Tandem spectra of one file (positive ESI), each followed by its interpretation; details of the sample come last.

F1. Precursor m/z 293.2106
MAJOR (15-100%): 55.054 [C4H7+], 67.054 [C5H7+], 69.070 [C5H9+], 71.049 [C4H7O+], 79.054 [C6H7+], 81.070 [C6H9+], 83.049 [C5H7O+], 93.070 [C7H9+], 95.049 [C6H7O+], 95.085 [C7H11+], 97.065 [C6H9O+], 105.070 [C8H9+], 107.085 [C8H11+], 109.065 [C7H9O+], 119.085 [C9H11+], 121.101 [C9H13+], 123.080 [C8H11O+], 133.101 [C10H13+], 147.117 [C11H15+], 275.200 [C18H27O2+ (loss of H2O)], 293.210 [C18H29O3+ precursor]. MINOR (0-15%): 55.018 [C3H3O+], 83.085 [C6H11+], 85.065 [C5H9O+], 109.101 [C8H13+], 111.080 [C7H11O+], 117.070 [C9H9+], 123.117 [C9H15+], 131.085 [C10H11+], 135.117 [C10H15+], 137.096 [C9H13O+], 145.101 [C11H13+], 151.112 [C10H15O+], 161.133 [C12H17+], 171.116, 257.191 [C18H25O+ (loss of 2 H2O)].
ID: The ion is C18H29O3+. Class: Fatty Acyls. Eluted at 346 s.

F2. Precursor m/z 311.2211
MAJOR (15-100%): 55.054 [C4H7+], 67.054 [C5H7+], 69.070 [C5H9+], 71.049 [C4H7O+], 79.054 [C6H7+], 81.070 [C6H9+], 83.049 [C5H7O+], 83.085 [C6H11+], 85.065 [C5H9O+], 93.070 [C7H9+], 95.049 [C6H7O+], 95.085 [C7H11+], 97.065 [C6H9O+], 97.101 [C7H13+], 105.070 [C8H9+], 107.085 [C8H11+], 109.101 [C8H13+], 119.086 [C9H11+], 121.101 [C9H13+], 123.117 [C9H15+], 125.096 [C8H13O+], 131.085 [C10H11+], 133.101 [C10H13+], 147.117 [C11H15+], 189.112 [C9H17O4+], 275.200 [C18H27O2+ (loss of 2 H2O)], 293.210 [C18H29O3+ (loss of H2O)], 311.222 [C18H31O4+ precursor]. MINOR (0-15%): 55.018 [C3H3O+], 71.086 [C5H11+], 111.081 [C7H11O+], 117.070 [C9H9+], 135.117 [C10H15+], 145.101 [C11H13+], 159.117 [C12H15+], 257.189 [C18H25O+ (loss of 3 H2O)].
ID: The ion is C18H31O4+. Eluted at 346 s.

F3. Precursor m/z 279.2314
MAJOR (15-100%): 55.054 [C4H7+], 67.054 [C5H7+], 69.070 [C5H9+], 79.054 [C6H7+], 81.070 [C6H9+], 93.070 [C7H9+], 95.085 [C7H11+], 107.085 [C8H11+], 109.101 [C8H13+], 121.101 [C9H13+], 123.117 [C9H15+], 219.057, 261.221 [C18H29O+ (loss of H2O)], 279.231 [C18H31O2+ precursor]. MINOR (0-15%): 57.070, 83.085 [C6H11+], 85.065 [C5H9O+], 97.065 [C6H9O+], 97.101 [C7H13+], 99.080 [C6H11O+], 105.070 [C8H9+], 111.080 [C7H11O+], 119.086 [C9H11+], 131.085 [C10H11+], 133.101 [C10H13+], 135.117 [C10H15+], 137.133 [C10H17+], 145.101 [C11H13+], 147.117 [C11H15+], 149.023, 149.132 [C11H17+], 161.132 [C12H17+], 165.127, 173.132, 201.046, 243.210 [C18H27+ (loss of 2 H2O)].
ID: The ion is C18H31O2+. May be an in-source fragment. Eluted at 346 s.

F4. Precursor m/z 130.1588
MAJOR (15-100%): 87.004, 88.112 [C5H14N+ (loss of C3H6)], 130.159 [C8H20N+ precursor]. MINOR (0-15%): 57.070 [C4H9+ (loss of C4H11N)], 60.890, 70.065, 71.070, 74.023, 74.096 [C4H12N+ (loss of C4H8)], 84.044, 84.081, 89.060, 96.009, 103.054, 113.963.
ID: The ion is C8H20N+. Eluted at 347 s.

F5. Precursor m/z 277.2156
MAJOR (15-100%): 67.054 [C5H7+], 79.054 [C6H7+], 81.070 [C6H9+], 93.070 [C7H9+], 95.085 [C7H11+], 107.085 [C8H11+], 121.101 [C9H13+], 135.117 [C10H15+], 137.060 [C8H9O2+], 277.216 [C18H29O2+ precursor]. MINOR (0-15%): 55.018 [C3H3O+], 55.054 [C4H7+], 69.070 [C5H9+], 71.085 [C5H11+], 83.085 [C6H11+], 91.062, 95.049 [C6H7O+], 97.065 [C6H9O+], 105.070 [C8H9+], 109.065 [C7H9O+], 109.101 [C8H13+], 111.044 [C6H7O2+], 119.086 [C9H11+], 131.085 [C10H11+], 133.101 [C10H13+], 145.101 [C11H13+], 147.117 [C11H15+], 149.096 [C10H13O+], 149.133 [C11H17+], 159.116 [C12H15+], 161.132 [C12H17+], 163.111 [C11H15O+], 175.148 [C13H19+], 231.174 [C16H23O+ (loss of C2H6O)], 249.184 [C16H25O2+ (loss of C2H4)], 259.206 [C18H27O+ (loss of H2O)].
ID: The ion is C18H29O2+. Eluted at 347 s.

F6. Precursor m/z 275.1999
MAJOR (15-100%): 79.054 [C6H7+], 81.070 [C6H9+], 93.070 [C7H9+], 105.070 [C8H9+], 119.085 [C9H11+], 133.101 [C10H13+], 147.117 [C11H15+], 275.200 [C18H27O2+ precursor]. MINOR (0-15%): 55.054 [C4H7+], 57.070 [C4H9+], 67.054 [C5H7+], 69.070 [C5H9+], 83.085 [C6H11+], 88.076, 91.059, 91.062, 91.067, 95.085 [C7H11+], 107.085 [C8H11+], 109.101 [C8H13+], 117.070 [C9H9+], 121.101 [C9H13+], 129.069 [C10H9+], 131.085 [C10H11+], 135.116 [C10H15+], 145.101 [C11H13+], 149.096 [C10H13O+], 157.102 [C12H13+], 159.117 [C12H15+], 161.132 [C12H17+], 168.037, 171.117 [C13H15+], 193.121 [C12H17O2+ (loss of C6H10)], 197.131 [C15H17+ (loss of C3H10O2)], 239.179 [C18H23+ (loss of 2 H2O)], 257.189 [C18H25O+ (loss of H2O)].
ID: The ion is C18H27O2+. Class: Fatty Acyls. Eluted at 348 s.

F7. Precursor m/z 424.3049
MAJOR (15-100%): 353.246 [C24H33O2+ (loss of H9NO3)], 371.257 [C24H35O3+ (loss of 2 H2O + NH3)]. MINOR (0-15%): 55.054 [C4H7+], 60.045, 67.054 [C5H7+], 74.072, 79.054 [C6H7+], 81.070 [C6H9+], 91.054, 93.070 [C7H9+], 95.085 [C7H11+], 105.070 [C8H9+], 107.085 [C8H11+], 109.065, 109.101, 119.085 [C9H11+], 121.101 [C9H13+], 123.080 [C8H11O+], 130.128, 133.101 [C10H13+], 145.101 [C11H13+], 157.101 [C12H13+], 159.117 [C12H15+], 169.101 [C13H13+], 171.117 [C13H15+], 197.131 [C15H17+], 199.148 [C15H19+], 227.142, 229.158, 335.236 [C24H31O+ (loss of H11NO4)], 406.265, 424.308 [C24H42NO5+ precursor].
ID: C24H38O5, [M+NH4]+: 3-Dehydrocholic acid or an isomer (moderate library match). CC(CCC(=O)O)C1CCC2C3C(O)CC4CC(=O)CCC4(C)C3CC(O)C12C. Compound class: Steroids and steroid derivatives. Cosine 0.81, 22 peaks. Eluted at 348 s.

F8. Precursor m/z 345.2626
MAJOR (15-100%): 55.054 [C4H7+], 67.054 [C5H7+], 69.070 [C5H9+], 71.049 [C4H7O+], 79.054 [C6H7+], 81.070 [C6H9+], 83.085 [C6H11+], 85.065 [C5H9O+], 93.070 [C7H9+], 95.085 [C7H11+], 97.101 [C7H13+], 105.070 [C8H9+], 107.085 [C8H11+], 109.101 [C8H13+], 119.085 [C9H11+], 121.101 [C9H13+], 125.096 [C8H13O+], 135.117 [C10H15+], 139.111 [C9H15O+], 147.116 [C11H15+], 259.205, 277.215, 291.231 [C19H31O2+ (loss of 3 H2O)], 295.226, 327.254. MINOR (0-15%): 97.065 [C6H9O+], 99.080 [C6H11O+], 113.096 [C7H13O+], 131.085 [C10H11+], 133.101, 149.132 [C11H17+], 165.127 [C11H17O+], 201.148, 217.143, 241.194, 309.242 [C19H33O3+ (loss of 2 H2O)].
ID: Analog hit: FA 18:1;O2 | [M+H]+ | delta +30.0106 | +CH2O. Ion C19H37O5+, neutral C19H36O5. The formula is firmer than the structure. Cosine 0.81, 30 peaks. Eluted at 348 s.

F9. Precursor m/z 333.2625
MAJOR (15-100%): 55.054 [C4H7+], 67.054 [C5H7+], 69.070 [C5H9+], 79.054 [C6H7+], 81.070 [C6H9+], 83.085 [C6H11+], 93.070 [C7H9+], 95.085 [C7H11+], 107.085 [C8H11+], 109.101 [C8H13+], 121.101 [C9H13+], 123.117 [C9H15+], 261.221 [C18H29O+ (loss of H8O4)], 279.231 [C18H31O2+ (loss of 3 H2O)], 297.242 [C18H33O3+ (loss of 2 H2O)]. MINOR (0-15%): 57.034 [C3H5O+], 85.065 [C5H9O+], 91.064, 95.049 [C6H7O+], 97.065 [C6H9O+], 97.101 [C7H13+], 105.070 [C8H9+], 113.096 [C7H13O+], 119.085 [C9H11+], 131.085 [C10H11+], 133.101 [C10H13+], 135.117 [C10H15+], 137.132 [C10H17+], 139.112 [C9H15O+], 145.100 [C11H13+], 147.117 [C11H15+], 149.132 [C11H17+], 159.115, 161.133 [C12H17+], 173.132 [C13H17+], 243.210 [C18H27+ (loss of H10O5)].
ID: C18H37O5+; most likely C18H36O5 as [M+H]+. No structure assigned. Class: Fatty Acyls. Eluted at 348 s.
Possible structures for C18H36O5 [M+H]+ (probability): CCCCCC(O)C(O)CC(O)CCCCCCCCC(=O)O (in silico) (0.05); 9,10,13-trihydroxystearic acid, CCCCCC(O)CCC(O)C(O)CCCCCCCC(=O)O (0.04); 9,12,13-trihydroxyoctadecanoic acid, CCCCCC(O)C(O)CCC(O)CCCCCCCC(=O)O (in silico) (0.03); none of these (0.88)

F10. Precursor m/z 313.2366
MAJOR (15-100%): 55.054 [C4H7+], 67.054 [C5H7+], 69.070 [C5H9+], 71.085 [C5H11+], 79.054 [C6H7+], 81.070 [C6H9+], 83.049 [C5H7O+], 83.085 [C6H11+], 93.070 [C7H9+], 95.085 [C7H11+], 97.065 [C6H9O+], 97.101 [C7H13+], 99.080 [C6H11O+], 107.085 [C8H11+], 109.101 [C8H13+], 119.085 [C9H11+], 121.101 [C9H13+], 135.117 [C10H15+], 137.096 [C9H13O+], 139.112 [C9H15O+], 141.127, 277.216 [C18H29O2+ (loss of 2 H2O)], 295.226 [C18H31O3+ (loss of H2O)]. MINOR (0-15%): 55.018 [C3H3O+], 71.049 [C4H7O+], 105.070 [C8H9+], 123.080 [C8H11O+], 123.117 [C9H15+], 125.096 [C8H13O+], 133.101 [C10H13+], 145.101 [C11H13+], 151.112 [C10H15O+], 163.112 [C11H15O+], 169.122 [C10H17O2+], 189.112 [C9H17O4+], 259.205 [C18H27O+ (loss of 3 H2O)].
ID: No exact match. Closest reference: FA 18:2;O ([M+H]+ 297.2424), shifted by +15.9949 (+O). Likely C18H32O4, observed as [M+H]+. Most simply an extra oxygen (hydroxylated or oxidized form), position undetermined. The scaffold is a hypothesis. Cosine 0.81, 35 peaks. Eluted at 349 s.

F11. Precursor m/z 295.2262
MAJOR (15-100%): 55.054 [C4H7+], 67.054 [C5H7+], 69.070 [C5H9+], 71.085 [C5H11+], 79.054 [C6H7+], 81.070 [C6H9+], 83.085 [C6H11+], 93.070 [C7H9+], 95.085 [C7H11+], 97.101 [C7H13+], 105.070 [C8H9+], 107.085 [C8H11+], 109.101 [C8H13+], 119.085 [C9H11+], 121.101 [C9H13+], 125.096 [C8H13O+], 135.116 [C10H15+], 139.112 [C9H15O+], 259.205 [C18H27O+ (loss of 2 H2O)], 277.215 [C18H29O2+ (loss of H2O)], 295.226 [C18H31O3+ precursor]. MINOR (0-15%): 55.018 [C3H3O+], 83.049 [C5H7O+], 95.049 [C6H7O+], 97.065 [C6H9O+], 99.080 [C6H11O+], 123.080 [C8H11O+], 131.085 [C10H11+], 133.101 [C10H13+], 137.059 [C8H9O2+], 137.096 [C9H13O+], 147.117 [C11H15+], 149.133 [C11H17+], 151.111 [C10H15O+], 161.132 [C12H17+], 189.112.
ID: The ion is C18H31O3+. Eluted at 350 s.

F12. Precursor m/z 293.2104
MAJOR (15-100%): 55.054 [C4H7+], 67.054 [C5H7+], 69.070 [C5H9+], 71.049 [C4H7O+], 79.054 [C6H7+], 81.070 [C6H9+], 83.049 [C5H7O+], 83.085 [C6H11+], 93.070 [C7H9+], 95.049 [C6H7O+], 95.085 [C7H11+], 97.065 [C6H9O+], 105.070 [C8H9+], 107.085 [C8H11+], 109.065 [C7H9O+], 119.085 [C9H11+], 121.101 [C9H13+], 123.080 [C8H11O+], 133.101 [C10H13+], 147.117 [C11H15+], 149.096 [C10H13O+], 275.200 [C18H27O2+ (loss of H2O)], 293.211 [C18H29O3+ precursor]. MINOR (0-15%): 55.018 [C3H3O+], 97.101 [C7H13+], 101.059 [C5H9O2+], 109.101 [C8H13+], 111.080 [C7H11O+], 117.070 [C9H9+], 131.086 [C10H11+], 135.117 [C10H15+], 137.096 [C9H13O+], 145.101 [C11H13+], 151.111 [C10H15O+], 161.132 [C12H17+], 257.190 [C18H25O+ (loss of 2 H2O)].
ID: The ion is C18H29O3+. Class: Fatty Acyls. Eluted at 350 s.

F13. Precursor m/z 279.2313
MAJOR (15-100%): 55.054 [C4H7+], 67.054 [C5H7+], 69.070 [C5H9+], 79.054 [C6H7+], 81.070 [C6H9+], 93.070 [C7H9+], 95.085 [C7H11+], 109.101 [C8H13+], 121.101 [C9H13+], 123.117 [C9H15+], 219.057, 261.221 [C18H29O+ (loss of H2O)], 279.231 [C18H31O2+ precursor]. MINOR (0-15%): 57.070 [C4H9+], 83.049 [C5H7O+], 83.085 [C6H11+], 85.064 [C5H9O+], 95.049 [C6H7O+], 97.065 [C6H9O+], 97.101 [C7H13+], 99.080 [C6H11O+], 105.070 [C8H9+], 107.085 [C8H11+], 119.086 [C9H11+], 123.080 [C8H11O+], 131.086 [C10H11+], 133.101 [C10H13+], 135.116 [C10H15+], 137.132 [C10H17+], 147.116 [C11H15+], 149.023, 149.132 [C11H17+], 161.132 [C12H17+], 163.148 [C12H19+], 173.132, 243.209.
ID: The ion is C18H31O2+. Class: Fatty Acyls. May be an in-source fragment. Eluted at 350 s.

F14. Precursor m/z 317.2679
MAJOR (15-100%): 55.054 [C4H7+], 57.070 [C4H9+], 67.054 [C5H7+], 69.070 [C5H9+], 79.054, 81.070 [C6H9+], 83.085 [C6H11+], 91.065, 93.070, 95.086 [C7H11+], 97.101 [C7H13+], 107.085, 109.101 [C8H13+], 111.116, 119.085, 121.102, 133.101, 135.117, 147.117, 149.132, 245.225, 263.236 [C18H31O+ (loss of 3 H2O)], 281.247. MINOR (0-15%): 71.049, 71.086 [C5H11+], 97.065, 105.070, 123.080, 123.116, 125.132, 161.132, 163.148, 175.147, 179.142, 181.158, 189.163.
ID: [M+H]+ of C18H36O4. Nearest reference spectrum 9,10-Dihydroxystearic acid, CCCCCCCCC(O)C(O)CCCCCCCC(=O)O; the fit is partial, so an isomer is as likely. Chain isomers are possible. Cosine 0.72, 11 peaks. Eluted at 351 s.

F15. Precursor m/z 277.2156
MAJOR (15-100%): 67.054 [C5H7+], 69.070 [C5H9+], 79.054 [C6H7+], 81.070 [C6H9+], 93.070 [C7H9+], 95.085 [C7H11+], 107.085 [C8H11+], 121.101 [C9H13+], 135.117 [C10H15+], 137.060 [C8H9O2+], 277.216 [C18H29O2+ precursor]. MINOR (0-15%): 55.018 [C3H3O+], 55.054 [C4H7+], 71.049 [C4H7O+], 71.085 [C5H11+], 83.085 [C6H11+], 85.065 [C5H9O+], 91.067, 95.049 [C6H7O+], 97.065 [C6H9O+], 99.080 [C6H11O+], 105.070 [C8H9+], 109.065 [C7H9O+], 109.101 [C8H13+], 119.085 [C9H11+], 131.085 [C10H11+], 133.101 [C10H13+], 139.111 [C9H15O+], 145.101 [C11H13+], 147.116 [C11H15+], 149.132 [C11H17+], 151.112 [C10H15O+], 161.132 [C12H17+], 163.111 [C11H15O+], 171.116, 259.206 [C18H27O+ (loss of H2O)].
ID: The ion is C18H29O2+. Eluted at 351 s.

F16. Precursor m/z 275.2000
MAJOR (15-100%): 81.070 [C6H9+], 93.070 [C7H9+], 105.070 [C8H9+], 119.086 [C9H11+], 131.085 [C10H11+], 133.101 [C10H13+], 145.101 [C11H13+], 147.116 [C11H15+], 261.040, 275.200 [C18H27O2+ precursor]. MINOR (0-15%): 55.018 [C3H3O+], 55.054 [C4H7+], 57.070 [C4H9+], 66.074, 67.054 [C5H7+], 69.070 [C5H9+], 70.065, 79.054 [C6H7+], 83.085 [C6H11+], 88.076, 91.102, 95.085 [C7H11+], 106.086, 107.049 [C7H7O+], 107.085 [C8H11+], 109.064 [C7H9O+], 109.101 [C8H13+], 117.069 [C9H9+], 121.064 [C8H9O+], 135.080 [C9H11O+], 149.095 [C10H13O+], 159.116 [C12H15+], 163.112 [C11H15O+], 237.879, 257.189 [C18H25O+ (loss of H2O)].
ID: Formula only (level 4): ion C18H27O2+; adduct uncertain. Possibly an in-source product of F12. Eluted at 352 s.

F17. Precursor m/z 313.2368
MAJOR (15-100%): 55.054 [C4H7+], 67.054 [C5H7+], 69.070 [C5H9+], 71.085 [C5H11+], 79.054 [C6H7+], 81.070 [C6H9+], 83.049 [C5H7O+], 83.085 [C6H11+], 93.070 [C7H9+], 95.085 [C7H11+], 97.101 [C7H13+], 99.080 [C6H11O+], 107.085 [C8H11+], 109.101 [C8H13+], 119.086 [C9H11+], 121.101 [C9H13+], 133.101 [C10H13+], 135.117 [C10H15+], 139.111 [C9H15O+], 141.127, 259.205 [C18H27O+ (loss of 3 H2O)], 277.215 [C18H29O2+ (loss of 2 H2O)], 295.226 [C18H31O3+ (loss of H2O)]. MINOR (0-15%): 55.018 [C3H3O+], 57.034, 57.070 [C4H9+], 71.049 [C4H7O+], 85.065 [C5H9O+], 97.065 [C6H9O+], 105.070 [C8H9+], 111.080 [C7H11O+], 123.117 [C9H15+], 125.096 [C8H13O+], 137.096 [C9H13O+], 151.112 [C10H15O+], 169.122 [C10H17O2+].
ID: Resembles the [M+H]+ spectrum of FA 18:2;O (m/z 297.2424); the precursor differs by +O. That gives C18H32O4 ([M+H]+). Likely change: an extra oxygen (hydroxylated or oxidized form). Treat the relationship as a lead only. Eluted at 352 s.

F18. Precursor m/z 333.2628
MAJOR (15-100%): 55.054 [C4H7+], 67.054 [C5H7+], 69.070 [C5H9+], 79.054 [C6H7+], 81.070 [C6H9+], 83.085 [C6H11+], 93.070 [C7H9+], 95.085 [C7H11+], 107.086 [C8H11+], 109.101 [C8H13+], 121.101 [C9H13+], 123.117 [C9H15+], 261.220, 279.231 [C18H31O2+ (loss of 3 H2O)]. MINOR (0-15%): 71.049, 85.065, 97.065, 97.101 [C7H13+], 105.069 [C8H9+], 111.080, 119.085 [C9H11+], 127.075, 131.085 [C10H11+], 133.101 [C10H13+], 135.117 [C10H15+], 137.132 [C10H17+], 147.117 [C11H15+], 149.133 [C11H17+], 161.132 [C12H17+], 173.117, 173.132 [C13H17+], 177.091, 203.128, 243.210 [C18H27+ (loss of H10O5)], 260.190, 297.242 [C18H33O3+ (loss of 2 H2O)].
ID: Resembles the [M+H]+ spectrum of 13,14-dihydro Prostaglandin F1-alpha (CCCCCC(O)CCC1C(O)CC(O)C1CCCCCCC(=O)O, m/z 359.2792); the precursor differs by -C2H2. So [M+H]+ of C18H36O5. Likely change: C2H2 fewer. The formula is firmer than the structure. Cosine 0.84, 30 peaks. Eluted at 352 s.

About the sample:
Organism: Mus musculus
Mass spectrometer: Q Exactive
Extract: 70% methanol
Material: feces
Genotype: heterozygous Baat knockout
Study: BAAT knockout mouse metabolome
